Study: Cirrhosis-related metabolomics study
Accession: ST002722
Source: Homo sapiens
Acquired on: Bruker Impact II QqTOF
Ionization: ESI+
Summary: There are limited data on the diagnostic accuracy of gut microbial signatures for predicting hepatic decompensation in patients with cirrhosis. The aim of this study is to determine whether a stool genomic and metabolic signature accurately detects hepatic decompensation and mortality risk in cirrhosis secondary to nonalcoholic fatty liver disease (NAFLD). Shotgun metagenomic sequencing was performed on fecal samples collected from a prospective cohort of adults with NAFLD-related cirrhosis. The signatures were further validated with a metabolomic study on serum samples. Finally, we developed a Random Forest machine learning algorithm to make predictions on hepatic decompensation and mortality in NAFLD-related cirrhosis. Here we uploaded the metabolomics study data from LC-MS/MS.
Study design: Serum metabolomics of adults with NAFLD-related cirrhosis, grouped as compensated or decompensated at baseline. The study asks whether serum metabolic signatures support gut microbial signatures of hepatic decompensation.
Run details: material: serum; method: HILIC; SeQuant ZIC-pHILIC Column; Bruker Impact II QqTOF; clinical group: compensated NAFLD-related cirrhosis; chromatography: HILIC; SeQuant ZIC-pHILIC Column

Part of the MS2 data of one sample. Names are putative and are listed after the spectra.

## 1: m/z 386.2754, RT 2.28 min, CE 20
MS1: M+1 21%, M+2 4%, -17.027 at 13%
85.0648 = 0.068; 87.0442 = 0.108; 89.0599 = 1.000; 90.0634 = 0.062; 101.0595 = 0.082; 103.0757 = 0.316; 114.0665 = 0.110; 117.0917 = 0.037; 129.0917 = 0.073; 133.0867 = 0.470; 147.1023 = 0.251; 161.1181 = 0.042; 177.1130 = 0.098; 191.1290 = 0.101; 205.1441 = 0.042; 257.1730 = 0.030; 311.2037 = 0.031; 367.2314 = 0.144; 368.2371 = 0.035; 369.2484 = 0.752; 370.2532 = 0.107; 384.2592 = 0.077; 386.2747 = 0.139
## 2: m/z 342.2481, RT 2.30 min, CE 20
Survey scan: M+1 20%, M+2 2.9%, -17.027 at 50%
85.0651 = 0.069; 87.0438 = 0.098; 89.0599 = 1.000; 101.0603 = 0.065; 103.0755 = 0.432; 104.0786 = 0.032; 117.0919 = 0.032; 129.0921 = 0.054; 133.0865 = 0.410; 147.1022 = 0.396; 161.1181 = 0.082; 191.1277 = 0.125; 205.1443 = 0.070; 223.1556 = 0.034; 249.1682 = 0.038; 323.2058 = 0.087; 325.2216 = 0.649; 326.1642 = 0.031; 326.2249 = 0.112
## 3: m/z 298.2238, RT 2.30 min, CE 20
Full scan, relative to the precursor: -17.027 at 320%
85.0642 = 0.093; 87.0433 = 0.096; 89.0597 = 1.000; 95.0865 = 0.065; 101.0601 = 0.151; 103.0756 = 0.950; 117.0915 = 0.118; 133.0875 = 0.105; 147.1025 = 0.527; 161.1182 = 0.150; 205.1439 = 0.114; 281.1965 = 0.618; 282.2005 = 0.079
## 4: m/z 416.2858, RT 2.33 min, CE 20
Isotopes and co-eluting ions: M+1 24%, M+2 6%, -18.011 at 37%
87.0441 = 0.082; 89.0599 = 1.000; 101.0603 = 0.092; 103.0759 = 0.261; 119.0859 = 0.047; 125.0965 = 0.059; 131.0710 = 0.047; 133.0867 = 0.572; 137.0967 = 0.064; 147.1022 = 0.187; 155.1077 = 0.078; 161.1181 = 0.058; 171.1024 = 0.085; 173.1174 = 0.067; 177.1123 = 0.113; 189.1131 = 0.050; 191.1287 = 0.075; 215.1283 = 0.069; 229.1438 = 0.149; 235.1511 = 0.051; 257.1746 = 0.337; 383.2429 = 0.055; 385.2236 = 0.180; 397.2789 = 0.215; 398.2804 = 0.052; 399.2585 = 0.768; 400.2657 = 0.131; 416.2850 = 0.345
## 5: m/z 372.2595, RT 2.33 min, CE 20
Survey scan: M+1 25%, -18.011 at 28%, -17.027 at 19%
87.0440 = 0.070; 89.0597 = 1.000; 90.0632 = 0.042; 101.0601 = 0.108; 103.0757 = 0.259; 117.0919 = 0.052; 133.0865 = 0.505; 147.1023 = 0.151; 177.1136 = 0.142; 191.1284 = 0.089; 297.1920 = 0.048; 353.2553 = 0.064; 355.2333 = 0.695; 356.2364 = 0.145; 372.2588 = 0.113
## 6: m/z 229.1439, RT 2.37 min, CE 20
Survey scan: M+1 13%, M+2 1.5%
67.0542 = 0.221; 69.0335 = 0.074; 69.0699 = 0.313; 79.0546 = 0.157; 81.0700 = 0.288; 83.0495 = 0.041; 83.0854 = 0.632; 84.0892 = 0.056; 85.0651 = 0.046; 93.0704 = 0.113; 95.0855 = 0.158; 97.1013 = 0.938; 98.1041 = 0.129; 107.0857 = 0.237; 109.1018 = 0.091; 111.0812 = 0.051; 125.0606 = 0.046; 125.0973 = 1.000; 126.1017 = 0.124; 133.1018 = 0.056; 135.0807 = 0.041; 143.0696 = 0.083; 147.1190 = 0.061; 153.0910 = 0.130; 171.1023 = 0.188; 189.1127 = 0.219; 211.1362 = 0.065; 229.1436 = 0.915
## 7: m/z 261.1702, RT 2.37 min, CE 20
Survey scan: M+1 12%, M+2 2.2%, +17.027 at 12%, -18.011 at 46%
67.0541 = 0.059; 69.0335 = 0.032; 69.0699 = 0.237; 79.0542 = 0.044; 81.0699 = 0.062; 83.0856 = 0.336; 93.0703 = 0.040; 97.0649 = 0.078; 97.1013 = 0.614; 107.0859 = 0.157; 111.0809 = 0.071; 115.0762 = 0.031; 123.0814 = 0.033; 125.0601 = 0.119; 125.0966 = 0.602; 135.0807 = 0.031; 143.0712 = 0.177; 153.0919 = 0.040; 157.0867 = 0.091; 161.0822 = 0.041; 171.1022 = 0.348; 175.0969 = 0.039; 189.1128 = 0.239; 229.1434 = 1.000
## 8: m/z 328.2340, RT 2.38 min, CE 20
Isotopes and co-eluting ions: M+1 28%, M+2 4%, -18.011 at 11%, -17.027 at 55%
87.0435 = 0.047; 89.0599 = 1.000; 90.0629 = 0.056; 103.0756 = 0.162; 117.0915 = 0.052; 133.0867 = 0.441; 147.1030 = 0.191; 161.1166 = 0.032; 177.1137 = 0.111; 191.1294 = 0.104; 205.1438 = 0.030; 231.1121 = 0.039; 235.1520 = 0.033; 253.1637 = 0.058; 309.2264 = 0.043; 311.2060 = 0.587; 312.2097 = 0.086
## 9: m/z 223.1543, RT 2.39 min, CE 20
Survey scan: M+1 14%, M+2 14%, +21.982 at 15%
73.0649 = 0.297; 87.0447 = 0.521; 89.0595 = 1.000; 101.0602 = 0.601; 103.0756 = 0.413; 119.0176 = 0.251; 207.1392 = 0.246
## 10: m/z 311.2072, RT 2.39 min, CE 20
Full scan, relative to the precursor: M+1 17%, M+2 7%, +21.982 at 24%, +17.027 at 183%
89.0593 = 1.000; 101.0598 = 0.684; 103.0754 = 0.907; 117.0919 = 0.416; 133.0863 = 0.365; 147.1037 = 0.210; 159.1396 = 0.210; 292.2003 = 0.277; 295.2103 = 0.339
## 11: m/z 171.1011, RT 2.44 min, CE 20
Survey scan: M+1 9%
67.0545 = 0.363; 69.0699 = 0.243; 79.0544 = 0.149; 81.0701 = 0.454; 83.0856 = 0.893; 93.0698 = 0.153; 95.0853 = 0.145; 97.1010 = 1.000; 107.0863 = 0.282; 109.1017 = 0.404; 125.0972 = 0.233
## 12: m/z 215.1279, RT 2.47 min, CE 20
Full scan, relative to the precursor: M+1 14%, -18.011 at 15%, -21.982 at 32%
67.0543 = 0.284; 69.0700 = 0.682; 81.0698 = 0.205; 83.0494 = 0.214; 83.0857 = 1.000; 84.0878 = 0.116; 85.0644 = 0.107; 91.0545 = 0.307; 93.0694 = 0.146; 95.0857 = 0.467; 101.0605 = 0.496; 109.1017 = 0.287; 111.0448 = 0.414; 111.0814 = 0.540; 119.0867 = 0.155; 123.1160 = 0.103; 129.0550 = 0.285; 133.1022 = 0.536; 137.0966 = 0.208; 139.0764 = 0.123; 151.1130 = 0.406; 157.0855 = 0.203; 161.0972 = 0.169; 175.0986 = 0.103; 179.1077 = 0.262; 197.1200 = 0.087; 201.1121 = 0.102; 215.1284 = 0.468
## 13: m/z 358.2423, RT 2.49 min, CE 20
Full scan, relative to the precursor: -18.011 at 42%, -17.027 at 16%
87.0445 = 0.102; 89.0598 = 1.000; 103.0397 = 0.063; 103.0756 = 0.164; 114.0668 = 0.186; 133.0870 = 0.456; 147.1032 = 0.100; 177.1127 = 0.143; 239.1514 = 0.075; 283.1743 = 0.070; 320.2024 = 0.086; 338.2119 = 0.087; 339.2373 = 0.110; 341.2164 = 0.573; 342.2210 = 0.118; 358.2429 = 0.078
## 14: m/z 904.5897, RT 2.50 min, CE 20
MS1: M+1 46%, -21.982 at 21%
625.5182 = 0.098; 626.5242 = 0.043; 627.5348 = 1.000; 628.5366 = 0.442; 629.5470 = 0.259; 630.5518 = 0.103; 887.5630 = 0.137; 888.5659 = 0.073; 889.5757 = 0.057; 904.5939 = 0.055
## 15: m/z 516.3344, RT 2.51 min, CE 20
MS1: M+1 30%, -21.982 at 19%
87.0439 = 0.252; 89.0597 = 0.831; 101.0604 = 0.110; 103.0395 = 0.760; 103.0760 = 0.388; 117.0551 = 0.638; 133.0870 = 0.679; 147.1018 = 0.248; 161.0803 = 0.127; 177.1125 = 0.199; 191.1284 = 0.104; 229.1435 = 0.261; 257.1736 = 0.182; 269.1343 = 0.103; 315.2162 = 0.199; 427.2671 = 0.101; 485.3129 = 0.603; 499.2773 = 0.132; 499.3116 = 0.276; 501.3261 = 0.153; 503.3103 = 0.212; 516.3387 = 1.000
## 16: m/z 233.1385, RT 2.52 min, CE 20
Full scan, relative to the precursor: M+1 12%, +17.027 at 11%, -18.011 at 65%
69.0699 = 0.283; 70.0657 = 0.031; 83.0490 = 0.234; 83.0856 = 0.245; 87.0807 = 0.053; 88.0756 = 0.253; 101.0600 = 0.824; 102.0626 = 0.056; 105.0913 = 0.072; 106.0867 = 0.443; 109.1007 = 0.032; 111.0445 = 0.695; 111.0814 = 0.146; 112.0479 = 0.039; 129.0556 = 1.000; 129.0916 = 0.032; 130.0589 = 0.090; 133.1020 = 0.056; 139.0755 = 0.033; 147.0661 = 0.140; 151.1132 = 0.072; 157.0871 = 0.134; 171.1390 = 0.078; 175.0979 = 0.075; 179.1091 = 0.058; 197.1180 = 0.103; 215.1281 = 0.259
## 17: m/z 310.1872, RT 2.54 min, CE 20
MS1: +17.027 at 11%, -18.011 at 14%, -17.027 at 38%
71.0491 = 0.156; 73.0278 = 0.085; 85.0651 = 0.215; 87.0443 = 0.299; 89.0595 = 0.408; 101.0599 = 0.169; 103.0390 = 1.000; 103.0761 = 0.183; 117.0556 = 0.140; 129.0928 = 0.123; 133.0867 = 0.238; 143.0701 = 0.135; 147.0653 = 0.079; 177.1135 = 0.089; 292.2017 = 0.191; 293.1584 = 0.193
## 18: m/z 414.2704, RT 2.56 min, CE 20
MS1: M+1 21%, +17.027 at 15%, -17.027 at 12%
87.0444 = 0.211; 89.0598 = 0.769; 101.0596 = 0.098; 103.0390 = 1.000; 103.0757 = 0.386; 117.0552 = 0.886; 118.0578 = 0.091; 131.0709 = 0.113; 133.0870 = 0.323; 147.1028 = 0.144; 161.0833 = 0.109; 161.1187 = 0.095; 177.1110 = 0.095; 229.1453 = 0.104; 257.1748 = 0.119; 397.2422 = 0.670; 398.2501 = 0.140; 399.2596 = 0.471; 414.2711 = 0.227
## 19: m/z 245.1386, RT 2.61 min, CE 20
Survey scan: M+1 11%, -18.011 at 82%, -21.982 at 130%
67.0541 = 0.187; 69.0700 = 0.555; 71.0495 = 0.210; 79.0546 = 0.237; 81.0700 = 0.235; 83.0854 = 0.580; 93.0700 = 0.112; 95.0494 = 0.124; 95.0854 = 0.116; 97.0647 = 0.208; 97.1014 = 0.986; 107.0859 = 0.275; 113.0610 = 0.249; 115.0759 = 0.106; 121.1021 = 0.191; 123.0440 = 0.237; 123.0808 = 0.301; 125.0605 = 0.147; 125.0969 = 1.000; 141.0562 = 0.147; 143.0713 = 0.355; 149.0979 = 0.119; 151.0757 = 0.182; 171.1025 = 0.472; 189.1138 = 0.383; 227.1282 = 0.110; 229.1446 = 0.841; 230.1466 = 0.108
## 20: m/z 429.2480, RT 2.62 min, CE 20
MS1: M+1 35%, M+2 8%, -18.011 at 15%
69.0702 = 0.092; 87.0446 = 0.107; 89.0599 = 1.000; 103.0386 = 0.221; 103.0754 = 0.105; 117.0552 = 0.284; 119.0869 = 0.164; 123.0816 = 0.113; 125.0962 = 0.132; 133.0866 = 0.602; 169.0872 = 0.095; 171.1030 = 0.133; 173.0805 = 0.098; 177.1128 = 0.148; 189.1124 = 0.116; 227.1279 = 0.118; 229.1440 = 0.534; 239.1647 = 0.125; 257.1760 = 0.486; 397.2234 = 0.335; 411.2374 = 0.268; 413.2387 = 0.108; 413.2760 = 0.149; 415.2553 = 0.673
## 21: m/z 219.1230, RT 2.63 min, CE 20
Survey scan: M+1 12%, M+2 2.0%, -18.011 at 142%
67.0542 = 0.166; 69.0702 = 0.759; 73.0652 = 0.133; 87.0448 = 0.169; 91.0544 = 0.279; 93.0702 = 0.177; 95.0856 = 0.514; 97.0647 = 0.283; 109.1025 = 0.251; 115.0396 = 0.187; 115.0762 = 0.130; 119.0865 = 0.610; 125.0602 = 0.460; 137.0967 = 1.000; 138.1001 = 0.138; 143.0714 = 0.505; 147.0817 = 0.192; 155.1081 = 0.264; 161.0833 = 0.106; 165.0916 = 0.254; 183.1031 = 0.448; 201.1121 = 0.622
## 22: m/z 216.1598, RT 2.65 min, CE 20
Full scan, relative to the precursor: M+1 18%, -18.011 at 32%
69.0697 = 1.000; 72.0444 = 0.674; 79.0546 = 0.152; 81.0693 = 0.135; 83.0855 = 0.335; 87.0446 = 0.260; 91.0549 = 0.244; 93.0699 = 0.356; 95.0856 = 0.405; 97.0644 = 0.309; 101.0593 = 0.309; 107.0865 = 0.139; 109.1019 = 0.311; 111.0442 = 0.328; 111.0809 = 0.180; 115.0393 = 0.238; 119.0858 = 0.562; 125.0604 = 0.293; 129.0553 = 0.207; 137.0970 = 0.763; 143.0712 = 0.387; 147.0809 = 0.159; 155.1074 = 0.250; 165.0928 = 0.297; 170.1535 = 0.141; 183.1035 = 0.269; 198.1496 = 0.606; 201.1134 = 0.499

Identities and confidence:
1 (386.2754): Likely formula C17H36O8 ([M+NH4]+, ion C17H40NO8+). Class: Organooxygen compounds.
Fragment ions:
- 386.2747 = C17H40NO8+ precursor
- 369.2484 = C17H37O8+ (loss of NH3)
- 205.1441 = C10H21O4+
- 191.1290 = C9H19O4+
- 177.1130 = C8H17O4+
- 161.1181 = C8H17O3+
- 147.1023 = C7H15O3+
- 133.0867 = C6H13O3+
- 129.0917 = C7H13O2+
- 103.0757 = C5H11O2+
- 101.0595 = C5H9O2+
- 89.0599 = C4H9O2+
- 87.0442 = C4H7O2+
- 85.0648 = C5H9O+
2 (342.2481): Likely formula C15H32O7 ([M+NH4]+, ion C15H36NO7+). Class: Organooxygen compounds.
Fragment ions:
- 325.2216 = C15H33O7+ (loss of NH3)
- 161.1181 = C8H17O3+
- 147.1022 = C7H15O3+
- 133.0865 = C6H13O3+
- 129.0921 = C7H13O2+
- 103.0755 = C5H11O2+
- 101.0603 = C5H9O2+
- 89.0599 = C4H9O2+
- 87.0438 = C4H7O2+
- 85.0651 = C5H9O+
3 (298.2238): Likely formula C13H28O6 ([M+NH4]+, ion C13H32NO6+). Class: Organooxygen compounds.
Chance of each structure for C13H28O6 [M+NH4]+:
- OCCCOCCCOCCCOCCOCCO (in silico): 0.09
- OCCCOCC(COCCCO)COCCCO: 0.03
- COCCOCCCOCCOCCOCCOC (in silico): 0.03
- OCCCOCCCOCCOCCOCCCO (in silico): 0.03
- none of these: 0.82
Fragment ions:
- 281.1965 = C13H29O6+ (loss of NH3)
- 205.1439 = C10H21O4+ (loss of C3H11NO2)
- 161.1182 = C8H17O3+
- 147.1025 = C7H15O3+
- 133.0875 = C6H13O3+
- 117.0915 = C6H13O2+
- 103.0756 = C5H11O2+
- 101.0601 = C5H9O2+
- 95.0865 = C7H11+
- 89.0597 = C4H9O2+
- 87.0433 = C4H7O2+
- 85.0642 = C5H9O+
4 (416.2858): Likely formula C18H38O9 ([M+NH4]+, ion C18H42NO9+). Class: Organooxygen compounds.
Chance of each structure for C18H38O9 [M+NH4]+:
- COCCOCCOCCOCCOCCOCCOCCOCCOC: 0.21
- COCCOCCOCCOCCOCCOCCOCCOCCCO: 0.09
- none of these: 0.70
Fragment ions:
- 416.2850 = C18H42NO9+ precursor
- 399.2585 = C18H39O9+ (loss of NH3)
- 215.1283 = C11H19O4+
- 191.1287 = C9H19O4+
- 189.1131 = C9H17O4+
- 177.1123 = C8H17O4+
- 173.1174 = C9H17O3+
- 171.1024 = C9H15O3+
- 161.1181 = C8H17O3+
- 155.1077 = C9H15O2+
- 147.1022 = C7H15O3+
- 137.0967 = C9H13O+
- 133.0867 = C6H13O3+
- 131.0710 = C6H11O3+
- 125.0965 = C8H13O+
- 119.0859 = C9H11+
- 103.0759 = C5H11O2+
- 101.0603 = C5H9O2+
- 89.0599 = C4H9O2+
- 87.0441 = C4H7O2+
5 (372.2595): Likely formula C16H34O8 ([M+NH4]+, ion C16H38NO8+). Class: Organooxygen compounds. Confidence 0.98.
Chance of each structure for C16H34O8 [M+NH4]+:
- COCCOCCOCCOCCOCCOCCOCCOC: 0.30
- CCOCCOCCOCCOCCOCCOCCOCCO: 0.04
- COCCCOCCOCCOCCOCCOCCOCCO (in silico): 0.03
- none of these: 0.63
Fragment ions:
- 372.2588 = C16H38NO8+ precursor
- 355.2333 = C16H35O8+ (loss of NH3)
- 297.1920 = C13H29O7+ (loss of C3H9NO)
- 191.1284 = C9H19O4+
- 177.1136 = C8H17O4+
- 147.1023 = C7H15O3+
- 133.0865 = C6H13O3+
- 117.0919 = C6H13O2+
- 103.0757 = C5H11O2+
- 101.0601 = C5H9O2+
- 89.0597 = C4H9O2+
- 87.0440 = C4H7O2+
6 (229.1439): The ion is C12H21O4+. Confidence 0.99.
Fragment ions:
- 229.1436 = C12H21O4+ precursor
- 189.1127 = C9H17O4+ (loss of C3H4)
- 171.1023 = C9H15O3+ (loss of C3H6O)
- 153.0910 = C9H13O2+ (loss of C3H8O2)
- 143.0696 = C7H11O3+ (loss of C5H10O)
- 135.0807 = C9H11O+ (loss of C3H10O3)
- 133.1018 = C10H13+ (loss of C2H8O4)
- 125.0973 = C8H13O+
- 125.0606 = C7H9O2+
- 111.0812 = C7H11O+
- 109.1018 = C8H13+
- 107.0857 = C8H11+
- 97.1013 = C7H13+
- 95.0855 = C7H11+
- 93.0704 = C7H9+
- 85.0651 = C5H9O+
- 83.0854 = C6H11+
- 83.0495 = C5H7O+
- 81.0700 = C6H9+
- 79.0546 = C6H7+
- 69.0699 = C5H9+
- 69.0335 = C4H5O+
- 67.0542 = C5H7+
7 (261.1702): Likely formula C13H24O5 ([M+H]+, ion C13H25O5+).
Chance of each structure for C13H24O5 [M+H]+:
- 9-(4-hydroxybutoxy)-9-oxononanoic acid, O=C(O)CCCCCCCC(=O)OCCCCO: 0.19
- COCCCOC(=O)CCCCCCCC(=O)O (in silico): 0.11
- 9-(3-hydroxybutoxy)-9-oxononanoic acid, CC(O)CCOC(=O)CCCCCCCC(=O)O: 0.04
- none of these: 0.66
Fragment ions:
- 229.1434 = C12H21O4+ (loss of CH4O)
- 189.1128 = C9H17O4+ (loss of C4H8O)
- 171.1022 = C9H15O3+ (loss of C4H10O2)
- 161.0822 = C7H13O4+
- 157.0867 = C8H13O3+
- 143.0712 = C7H11O3+
- 125.0966 = C8H13O+
- 125.0601 = C7H9O2+
- 111.0809 = C7H11O+
- 107.0859 = C8H11+
- 97.1013 = C7H13+
- 97.0649 = C6H9O+
- 83.0856 = C6H11+
- 81.0699 = C6H9+
- 79.0542 = C6H7+
- 69.0699 = C5H9+
- 67.0541 = C5H7+
8 (328.2340): Likely formula C14H30O7 ([M+NH4]+, ion C14H34NO7+). Class: Organooxygen compounds.
Chance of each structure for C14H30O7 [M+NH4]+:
- OCCCOCCOCCOCCOCCOCCCO: 0.10
- OCCCOCCCOCCOCCOCCOCCO (in silico): 0.05
- CC(O)COC(C)COCCOCCOCCOCCO (in silico): 0.04
- none of these: 0.81
Fragment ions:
- 311.2060 = C14H31O7+ (loss of NH3)
- 253.1637 = C11H25O6+ (loss of C3H9NO)
- 177.1137 = C8H17O4+
- 147.1030 = C7H15O3+
- 133.0867 = C6H13O3+
- 117.0915 = C6H13O2+
- 103.0756 = C5H11O2+
- 89.0599 = C4H9O2+
- 87.0435 = C4H7O2+
9 (223.1543): Likely formula C10H22O5 ([M+H]+, ion C10H23O5+). Confidence 0.94.
Chance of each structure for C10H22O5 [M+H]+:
- Tetraglyme, COCCOCCOCCOCCOC: 0.30
- 1,2,3,4,5-pentamethoxypentane, COCC(OC)C(OC)C(COC)OC: 0.04
- none of these: 0.66
Fragment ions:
- 103.0756 = C5H11O2+
- 101.0602 = C5H9O2+
- 89.0595 = C4H9O2+
- 87.0447 = C4H7O2+
- 73.0649 = C4H9O+
10 (311.2072): Likely formula C14H30O7 ([M+H]+, ion C14H31O7+). Class: Organooxygen compounds. Confidence 0.95.
Chance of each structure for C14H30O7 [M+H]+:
- COCCOCCOCCOCCOCCOCCOC: 0.24
- COCCOCCOCCCOCCOCCOCCO (in silico): 0.05
- COCCOCCOCCOCCCOCCOCCO: 0.04
- CCOCCOCCOCCOCCOCCOCCO: 0.03
- none of these: 0.64
Fragment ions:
- 159.1396 = C9H19O2+
- 133.0863 = C6H13O3+
- 117.0919 = C6H13O2+
- 103.0754 = C5H11O2+
- 101.0598 = C5H9O2+
- 89.0593 = C4H9O2+
11 (171.1011): The ion is C9H15O3+. Confidence 1.00. May be an in-source fragment of 6.
Fragment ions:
- 125.0972 = C8H13O+ (loss of CH2O2)
- 109.1017 = C8H13+ (loss of CH2O3)
- 107.0863 = C8H11+ (loss of CH2O2 + H2O)
- 97.1010 = C7H13+ (loss of C2H2O3)
- 95.0853 = C7H11+ (loss of C2H4O3)
- 93.0698 = C7H9+ (loss of C2H6O3)
- 83.0856 = C6H11+ (loss of C3H4O3)
- 81.0701 = C6H9+ (loss of C3H6O3)
- 79.0544 = C6H7+ (loss of C3H8O3)
- 69.0699 = C5H9+
- 67.0545 = C5H7+
12 (215.1279): Best ion formula, uncertain: C11H19O4+.
Fragment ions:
- 215.1284 = C11H19O4+ precursor
- 201.1121 = C10H17O4+ (loss of CH2)
- 179.1077 = C11H15O2+ (loss of 2 H2O)
- 175.0986 = C8H15O4+ (loss of C3H4)
- 161.0972 = C11H13O+ (loss of 3 H2O)
- 157.0855 = C8H13O3+ (loss of C3H6O)
- 151.1130 = C10H15O+ (loss of CH2O2 + H2O)
- 139.0764 = C8H11O2+ (loss of C3H8O2)
- 137.0966 = C9H13O+ (loss of C2H6O3)
- 133.1022 = C10H13+ (loss of CH6O4)
- 129.0550 = C6H9O3+ (loss of C5H10O)
- 123.1160 = C9H15+ (loss of C2H4O4)
- 119.0867 = C9H11+ (loss of C2H8O4)
- 111.0814 = C7H11O+
- 111.0448 = C6H7O2+
- 109.1017 = C8H13+
- 101.0605 = C5H9O2+
- 95.0857 = C7H11+
- 93.0694 = C7H9+
- 91.0545 = C7H7+
- 85.0644 = C5H9O+
- 83.0857 = C6H11+
- 83.0494 = C5H7O+
- 81.0698 = C6H9+
- 69.0700 = C5H9+
- 67.0543 = C5H7+
13 (358.2423): Likely formula C15H32O8 ([M+NH4]+, ion C15H36NO8+). Class: Organooxygen compounds.
Chance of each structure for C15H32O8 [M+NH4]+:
- COCCOCCOCCOCCOCCOCCOCCO: 0.30
- OCCCOCCOCCOCCOCCOCCOCCO: 0.19
- CC(O)COCCOCCOCCOCCOCCOCCO: 0.17
- CC(CO)OCCOCCOCCOCCOCCOCCO (in silico): 0.03
- none of these: 0.31
Fragment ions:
- 358.2429 = C15H36NO8+ precursor
- 341.2164 = C15H33O8+ (loss of NH3)
- 283.1743 = C12H27O7+ (loss of C3H9NO)
- 239.1514 = C10H23O6+
- 177.1127 = C8H17O4+
- 147.1032 = C7H15O3+
- 133.0870 = C6H13O3+
- 103.0756 = C5H11O2+
- 103.0397 = C4H7O3+
- 89.0598 = C4H9O2+
- 87.0445 = C4H7O2+
14 (904.5897): PI 38:4, C47H83O13P, [M+NH4]+; phosphatidylinositol by its class-specific fragments.
Fragment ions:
- 904.5939 = C47H87NO13P+ precursor
- 888.5659 = C46H83NO13P+ (loss of CH4)
- 887.5630 = C47H84O13P+ (loss of NH3)
- 627.5348 = C41H71O4+
15 (516.3344): Likely formula C23H46O11 ([M+NH4]+, ion C23H50NO11+). Confidence 0.96.
Chance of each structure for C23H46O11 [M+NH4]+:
- COCCOCCOCCOCCOCCOCCOCCOCCOCC(=O)OC(C)(C)C: 0.11
- CCCCOCCOCCOCCOCCOCCOCCOCCOCCOCC(=O)OC: 0.08
- CC(C)(C)OC(=O)CCOCCOCCOCCOCCOCCOCCOCCOCCO: 0.07
- none of these: 0.74
Fragment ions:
- 516.3387 = C23H50NO11+ precursor
- 499.3116 = C23H47O11+ (loss of NH3)
- 427.2671 = C23H39O7+ (loss of H11NO4)
- 257.1736 = C14H25O4+
- 229.1435 = C12H21O4+
- 191.1284 = C9H19O4+
- 177.1125 = C8H17O4+
- 161.0803 = C7H13O4+
- 147.1018 = C7H15O3+
- 133.0870 = C6H13O3+
- 117.0551 = C5H9O3+
- 103.0760 = C5H11O2+
- 103.0395 = C4H7O3+
- 101.0604 = C5H9O2+
- 89.0597 = C4H9O2+
- 87.0439 = C4H7O2+
16 (233.1385): Likely formula C11H20O5 ([M+H]+, ion C11H21O5+). Confidence 0.94.
Chance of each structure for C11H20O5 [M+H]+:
- neopentyl glycol adipate, CC(C)(CO)COC(=O)CCCCC(=O)O: 0.11
- none of these: 0.89
Fragment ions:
- 215.1281 = C11H19O4+ (loss of H2O)
- 197.1180 = C11H17O3+ (loss of 2 H2O)
- 175.0979 = C8H15O4+ (loss of C3H6O)
- 171.1390 = C10H19O2+ (loss of CH2O3)
- 157.0871 = C8H13O3+ (loss of C3H8O2)
- 151.1132 = C10H15O+ (loss of CH6O4)
- 147.0661 = C6H11O4+ (loss of C5H10O)
- 133.1020 = C10H13+
- 129.0556 = C6H9O3+
- 111.0814 = C7H11O+
- 111.0445 = C6H7O2+
- 105.0913 = C5H13O2+
- 101.0600 = C5H9O2+
- 87.0807 = C5H11O+
- 83.0856 = C6H11+
- 83.0490 = C5H7O+
- 69.0699 = C5H9+
17 (310.1872): Likely formula C13H24O7 ([M+NH4]+, ion C13H28NO7+). Class: Carboxylic acids and derivatives.
Chance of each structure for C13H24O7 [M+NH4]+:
- C=CCOCCOCCOCCOCCOCC(=O)O: 0.51
- C=CCOCCOCCOCCOCCOC(=O)CO (in silico): 0.03
- none of these: 0.46
Fragment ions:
- 293.1584 = C13H25O7+ (loss of NH3)
- 177.1135 = C8H17O4+
- 147.0653 = C6H11O4+
- 143.0701 = C7H11O3+
- 133.0867 = C6H13O3+
- 129.0928 = C7H13O2+
- 117.0556 = C5H9O3+
- 103.0761 = C5H11O2+
- 103.0390 = C4H7O3+
- 101.0599 = C5H9O2+
- 89.0595 = C4H9O2+
- 87.0443 = C4H7O2+
- 85.0651 = C5H9O+
- 73.0278 = C3H5O2+
- 71.0491 = C4H7O+
18 (414.2704): Likely formula C18H36O9 ([M+NH4]+, ion C18H40NO9+). Class: Carboxylic acids and derivatives.
Chance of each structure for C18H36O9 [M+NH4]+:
- COC(=O)COCCOCCOCCOCCOCCOCCOC(C)C: 0.38
- CC(C)(C)OC(=O)COCCOCCOCCOCCOCCOCCO: 0.06
- none of these: 0.56
Fragment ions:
- 414.2711 = C18H40NO9+ precursor
- 397.2422 = C18H37O9+ (loss of NH3)
- 177.1110 = C8H17O4+
- 161.1187 = C8H17O3+
- 147.1028 = C7H15O3+
- 133.0870 = C6H13O3+
- 131.0709 = C6H11O3+
- 117.0552 = C5H9O3+
- 103.0757 = C5H11O2+
- 103.0390 = C4H7O3+
- 101.0596 = C5H9O2+
- 89.0598 = C4H9O2+
- 87.0444 = C4H7O2+
19 (245.1386): The ion is C12H21O5+. Confidence 0.99.
Fragment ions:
- 227.1282 = C12H19O4+ (loss of H2O)
- 189.1138 = C9H17O4+ (loss of C3H4O)
- 171.1025 = C9H15O3+ (loss of C3H6O2)
- 151.0757 = C9H11O2+ (loss of C3H10O3)
- 149.0979 = C10H13O+ (loss of C2H8O4)
- 143.0713 = C7H11O3+
- 141.0562 = C7H9O3+
- 125.0969 = C8H13O+
- 125.0605 = C7H9O2+
- 123.0808 = C8H11O+
- 123.0440 = C7H7O2+
- 121.1021 = C9H13+
- 115.0759 = C6H11O2+
- 113.0610 = C6H9O2+
- 107.0859 = C8H11+
- 97.1014 = C7H13+
- 97.0647 = C6H9O+
- 95.0854 = C7H11+
- 95.0494 = C6H7O+
- 93.0700 = C7H9+
- 83.0854 = C6H11+
- 81.0700 = C6H9+
- 79.0546 = C6H7+
- 71.0495 = C4H7O+
- 69.0700 = C5H9+
- 67.0541 = C5H7+
20 (429.2480): The ion is C22H37O8+. Another ion of the same compound would help confirm this.
Fragment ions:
- 411.2374 = C22H35O7+ (loss of H2O)
- 397.2234 = C21H33O7+ (loss of CH4O)
- 257.1760 = C14H25O4+
- 239.1647 = C14H23O3+
- 229.1440 = C12H21O4+
- 227.1279 = C12H19O4+
- 189.1124 = C9H17O4+
- 177.1128 = C8H17O4+
- 173.0805 = C8H13O4+
- 171.1030 = C9H15O3+
- 169.0872 = C9H13O3+
- 133.0866 = C6H13O3+
- 125.0962 = C8H13O+
- 123.0816 = C8H11O+
- 119.0869 = C9H11+
- 117.0552 = C5H9O3+
- 103.0754 = C5H11O2+
- 103.0386 = C4H7O3+
- 89.0599 = C4H9O2+
- 87.0446 = C4H7O2+
- 69.0702 = C5H9+
21 (219.1230): Likely formula C10H18O5 ([M+H]+, ion C10H19O5+). Class: Hydroxy acids and derivatives.
Fragment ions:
- 201.1121 = C10H17O4+ (loss of H2O)
- 183.1031 = C10H15O3+ (loss of 2 H2O)
- 165.0916 = C10H13O2+ (loss of 3 H2O)
- 155.1081 = C9H15O2+ (loss of CH2O2 + H2O)
- 147.0817 = C10H11O+ (loss of H8O4)
- 143.0714 = C7H11O3+ (loss of C3H8O2)
- 137.0967 = C9H13O+ (loss of CH6O4)
- 125.0602 = C7H9O2+ (loss of C3H10O3)
- 119.0865 = C9H11+
- 115.0762 = C6H11O2+
- 115.0396 = C5H7O3+
- 109.1025 = C8H13+
- 97.0647 = C6H9O+
- 95.0856 = C7H11+
- 93.0702 = C7H9+
- 91.0544 = C7H7+
- 87.0448 = C4H7O2+
- 73.0652 = C4H9O+
- 69.0702 = C5H9+
- 67.0542 = C5H7+
22 (216.1598): Likely formula C11H21NO3 ([M+H]+, ion C11H22NO3+).
Chance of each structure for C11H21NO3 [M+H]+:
- CN(C)C(=O)CCCCCCCC(=O)O (in silico): 0.16
- none of these: 0.84
Fragment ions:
- 198.1496 = C11H20NO2+ (loss of H2O)
- 170.1535 = C10H20NO+ (loss of CH2O2)
- 155.1074 = C9H15O2+ (loss of C2H7NO)
- 143.0712 = C7H11O3+ (loss of C4H11N)
- 137.0970 = C9H13O+ (loss of C2H9NO2)
- 129.0553 = C6H9O3+ (loss of C5H13N)
- 119.0858 = C9H11+ (loss of C2H11NO3)
- 115.0393 = C5H7O3+
- 111.0809 = C7H11O+
- 111.0442 = C6H7O2+
- 109.1019 = C8H13+
- 107.0865 = C8H11+
- 101.0593 = C5H9O2+
- 97.0644 = C6H9O+
- 95.0856 = C7H11+
- 93.0699 = C7H9+
- 91.0549 = C7H7+
- 87.0446 = C4H7O2+
- 83.0855 = C6H11+
- 81.0693 = C6H9+
- 79.0546 = C6H7+
- 72.0444 = C3H6NO+
- 69.0697 = C5H9+
